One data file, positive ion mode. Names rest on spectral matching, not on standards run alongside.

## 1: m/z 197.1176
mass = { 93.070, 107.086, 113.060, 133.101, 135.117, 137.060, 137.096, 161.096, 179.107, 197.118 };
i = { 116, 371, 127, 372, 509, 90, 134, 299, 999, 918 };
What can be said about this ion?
Neutral formula C11H16O3 ([M+H]+); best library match Loliolide, SMILES CC1(C)CC(O)CC2(C)OC(=O)C=C12. Regioisomers cannot be ruled out by MS2. Class: Organoheterocyclic compounds / Benzofurans. Eluted at 293 s.
Peaks: 93.070 C7H9+ (loss of C4H8O3); 107.086 C8H11+ (loss of C3H6O3); 113.060 C6H9O2+ (loss of C5H8O); 133.101 C10H13+ (loss of CH2O2 + H2O); 135.117 C10H15+ (loss of CH2O3); 137.060 C8H9O2+ (loss of C3H8O); 137.096 C9H13O+ (loss of C2H4O2); 161.096 C11H13O+ (loss of 2 H2O); 179.107 C11H15O2+ (loss of H2O); 197.118 C11H17O3+ precursor

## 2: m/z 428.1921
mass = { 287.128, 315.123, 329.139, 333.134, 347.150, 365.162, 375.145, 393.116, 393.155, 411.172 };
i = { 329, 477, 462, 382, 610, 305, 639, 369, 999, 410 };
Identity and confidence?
Ion C20H30NO9+, likely [M+NH4]+ of C20H26O9; structure open. Eluted at 294 s.
Peaks: 287.128 C17H19O4+ (loss of C3H11NO5); 315.123 C18H19O5+ (loss of C2H11NO4); 329.139 C19H21O5+ (loss of CH9NO4); 333.134 C18H21O6+ (loss of C2H9NO3); 347.150 C19H23O6+ (loss of CH7NO3); 375.145 C20H23O7+ (loss of 2 H2O + NH3); 393.155 C20H25O8+ (loss of H2O + NH3)

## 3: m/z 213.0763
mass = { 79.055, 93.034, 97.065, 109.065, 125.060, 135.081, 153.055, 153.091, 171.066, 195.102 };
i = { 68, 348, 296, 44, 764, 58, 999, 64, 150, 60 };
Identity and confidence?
Ion C10H13O5+, likely [M+H]+ of C10H12O5; structure open. Eluted at 288 s.
Peaks: 79.055 C6H7+ (loss of C4H6O5); 93.034 C6H5O+ (loss of C4H8O4); 97.065 C6H9O+ (loss of C4H4O4); 109.065 C7H9O+ (loss of C3H4O4); 125.060 C7H9O2+ (loss of C3H4O3); 135.081 C9H11O+ (loss of CH2O4); 153.055 C8H9O3+ (loss of C2H4O2); 171.066 C8H11O4+ (loss of C2H2O)

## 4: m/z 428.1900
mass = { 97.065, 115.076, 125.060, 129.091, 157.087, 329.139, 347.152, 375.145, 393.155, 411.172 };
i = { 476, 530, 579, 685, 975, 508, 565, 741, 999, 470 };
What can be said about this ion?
Ion C20H30NO9+, likely [M+NH4]+ of C20H26O9; structure open. Eluted at 287 s.
Peaks: 97.065 C6H9O+; 115.076 C6H11O2+; 125.060 C7H9O2+; 129.091 C7H13O2+; 157.087 C8H13O3+; 329.139 C19H21O5+ (loss of CH9NO4); 375.145 C20H23O7+ (loss of 2 H2O + NH3); 393.155 C20H25O8+ (loss of H2O + NH3)

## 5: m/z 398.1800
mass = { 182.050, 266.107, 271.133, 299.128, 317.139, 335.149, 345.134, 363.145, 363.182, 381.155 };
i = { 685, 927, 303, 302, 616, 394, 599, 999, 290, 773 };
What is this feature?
Ion C19H28NO8+, likely [M+NH4]+ of C19H24O8; structure open. Eluted at 302 s.
Peaks: 271.133 C17H19O3+ (loss of C2H9NO5); 299.128 C18H19O4+ (loss of CH9NO4); 317.139 C18H21O5+ (loss of CH7NO3); 335.149 C18H23O6+ (loss of CH5NO2); 345.134 C19H21O6+ (loss of 2 H2O + NH3); 363.145 C19H23O7+ (loss of H2O + NH3); 381.155 C19H25O8+ (loss of NH3)

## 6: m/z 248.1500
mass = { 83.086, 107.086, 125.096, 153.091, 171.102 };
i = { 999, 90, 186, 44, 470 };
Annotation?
Ion C11H22NO5+, likely [M+NH4]+ of C11H18O5; structure open. Eluted at 299 s.
Peaks: 83.086 C6H11+ (loss of C5H11NO5); 107.086 C8H11+ (loss of C3H11NO5); 125.096 C8H13O+ (loss of C3H9NO4); 153.091 C9H13O2+ (loss of C2H9NO3); 171.102 C9H15O3+ (loss of C2H7NO2)

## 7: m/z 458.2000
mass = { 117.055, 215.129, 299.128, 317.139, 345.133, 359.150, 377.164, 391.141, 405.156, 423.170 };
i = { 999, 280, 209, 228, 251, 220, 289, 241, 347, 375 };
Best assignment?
Ion C21H32NO10+, likely [M+NH4]+ of C21H28O10; structure open. Eluted at 302 s.
Peaks: 117.055 C5H9O3+; 215.129 C11H19O4+; 299.128 C18H19O4+ (loss of C3H13NO6); 317.139 C18H21O5+ (loss of C3H11NO5); 345.133 C19H21O6+ (loss of C2H11NO4); 359.150 C20H23O6+ (loss of CH9NO4); 391.141 C20H23O8+ (loss of CH9NO2); 405.156 C21H25O8+ (loss of 2 H2O + NH3)

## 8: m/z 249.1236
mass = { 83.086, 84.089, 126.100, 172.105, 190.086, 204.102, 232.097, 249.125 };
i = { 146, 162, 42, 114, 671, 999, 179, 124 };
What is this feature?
Ion C13H17N2O3+, likely [M+H]+ of C13H16N2O3; structure open. Eluted at 298 s.
Peaks: 83.086 C6H11+ (loss of C7H6N2O3); 190.086 C11H12NO2+ (loss of C2H5NO); 204.102 C12H14NO2+ (loss of CH3NO); 232.097 C13H14NO3+ (loss of NH3); 249.125 C13H17N2O3+ precursor
Ranked candidates for C13H16N2O3 [M+H]+: 2-(5-methoxy-1,3-dimethyl-2-oxoindol-3-yl)acetamide, COc1ccc2c(c1)C(C)(CC(N)=O)C(=O)N2C (0.30); something else (0.70)

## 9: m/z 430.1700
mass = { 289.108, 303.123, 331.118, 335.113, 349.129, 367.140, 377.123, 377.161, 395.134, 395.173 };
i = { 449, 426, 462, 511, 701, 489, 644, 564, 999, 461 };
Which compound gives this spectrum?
Ion C19H28NO10+, likely [M+NH4]+ of C19H24O10; structure open. Eluted at 284 s.
Peaks: 289.108 C16H17O5+ (loss of C3H11NO5); 303.123 C17H19O5+ (loss of C2H9NO5); 331.118 C18H19O6+ (loss of CH9NO4); 335.113 C17H19O7+ (loss of C2H9NO3); 349.129 C18H21O7+ (loss of CH7NO3); 367.140 C18H23O8+ (loss of CH5NO2); 377.123 C19H21O8+ (loss of 2 H2O + NH3); 395.134 C19H23O9+ (loss of H2O + NH3)

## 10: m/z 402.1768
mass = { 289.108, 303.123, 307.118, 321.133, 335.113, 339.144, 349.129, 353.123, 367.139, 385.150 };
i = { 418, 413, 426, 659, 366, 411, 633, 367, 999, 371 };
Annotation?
Ion C18H28NO9+, likely [M+NH4]+ of C18H24O9; structure open. Eluted at 286 s.
Peaks: 289.108 C16H17O5+ (loss of C2H11NO4); 303.123 C17H19O5+ (loss of CH9NO4); 307.118 C16H19O6+ (loss of C2H9NO3); 321.133 C17H21O6+ (loss of CH7NO3); 335.113 C17H19O7+ (loss of CH9NO2); 339.144 C17H23O7+ (loss of CH5NO2); 349.129 C18H21O7+ (loss of 2 H2O + NH3); 353.123 C17H21O8+ (loss of CH7NO); 367.139 C18H23O8+ (loss of H2O + NH3); 385.150 C18H25O9+ (loss of NH3)

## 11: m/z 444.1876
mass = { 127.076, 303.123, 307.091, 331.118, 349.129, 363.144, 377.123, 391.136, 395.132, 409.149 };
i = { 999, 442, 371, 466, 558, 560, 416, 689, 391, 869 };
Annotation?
The ion is C20H30NO10+. Eluted at 302 s.
Peaks: 127.076 C7H11O2+; 303.123 C17H19O5+ (loss of C3H11NO5); 307.091 C11H17NO9+•; 331.118 C18H19O6+ (loss of C2H11NO4); 349.129 C18H21O7+ (loss of C2H9NO3); 363.144 C19H23O7+ (loss of CH7NO3); 377.123 C19H21O8+ (loss of CH9NO2); 409.149 C20H25O9+ (loss of H2O + NH3)

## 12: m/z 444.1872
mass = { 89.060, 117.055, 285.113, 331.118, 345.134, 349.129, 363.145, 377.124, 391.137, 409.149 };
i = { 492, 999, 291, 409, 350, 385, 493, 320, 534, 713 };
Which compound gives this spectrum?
Ion C20H30NO10+, likely [M+NH4]+ of C20H26O10; structure open. Eluted at 293 s.
Peaks: 89.060 C4H9O2+; 117.055 C5H9O3+; 285.113 C17H17O4+ (loss of C3H13NO6); 331.118 C18H19O6+ (loss of C2H11NO4); 345.134 C19H21O6+ (loss of CH9NO4); 349.129 C18H21O7+ (loss of C2H9NO3); 363.145 C19H23O7+ (loss of CH7NO3); 377.124 C19H21O8+ (loss of CH9NO2); 409.149 C20H25O9+ (loss of H2O + NH3)

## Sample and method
Source given for the study: environmental samples
Instrument: Q Exactive
Study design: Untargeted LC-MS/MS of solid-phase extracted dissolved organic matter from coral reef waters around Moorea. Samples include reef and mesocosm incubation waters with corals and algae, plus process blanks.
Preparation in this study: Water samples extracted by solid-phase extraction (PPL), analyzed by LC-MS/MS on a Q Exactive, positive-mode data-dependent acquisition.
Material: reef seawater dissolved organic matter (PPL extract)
Extract: solid-phase extraction (PPL)
Setting: coral reef, Moorea
Dataset: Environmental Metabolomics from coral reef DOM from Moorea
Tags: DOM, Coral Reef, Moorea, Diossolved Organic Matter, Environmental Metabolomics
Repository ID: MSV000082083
